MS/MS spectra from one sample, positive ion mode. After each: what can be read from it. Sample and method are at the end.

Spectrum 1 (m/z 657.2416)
99.0444,9(C5H7O2+) 123.0798,12(C8H11O+) 127.0436,13 133.0648,94(C9H9O+) 151.0751,87(C9H11O2+) 169.0899,14 177.0552,100(C10H9O3+) 178.0527,15 295.1178,20(C15H19O6+) 313.1259,16(C15H21O7+)
ID: Composition C30H41O16+; not identified further. Likely class: Prenol lipids. Estimated probability 0.98. Retention 7.2 min.

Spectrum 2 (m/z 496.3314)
86.0977,6(C5H12N+) 104.1064,76(C5H14NO+) 105.1097,5 106.1110,2 184.0735,100 185.0725,4 258.1086,6(C8H21NO6P+) 313.2668,3 478.3166,5 479.3671,3
ID: Composition C24H51NO7P+; not identified further. Likely class: Glycerophospholipids. Estimated probability 1.00. Retention 16.2 min.

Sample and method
Organism: Eremophila arbuscula
Mass spectrometer: micrOTOF-Q II
Study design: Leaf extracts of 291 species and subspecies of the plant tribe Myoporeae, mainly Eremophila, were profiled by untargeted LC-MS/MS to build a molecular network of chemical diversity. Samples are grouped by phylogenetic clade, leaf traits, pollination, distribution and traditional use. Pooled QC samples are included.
Material: leaf extract
Setting: eremean
Phylogenetic clade: h
Dataset: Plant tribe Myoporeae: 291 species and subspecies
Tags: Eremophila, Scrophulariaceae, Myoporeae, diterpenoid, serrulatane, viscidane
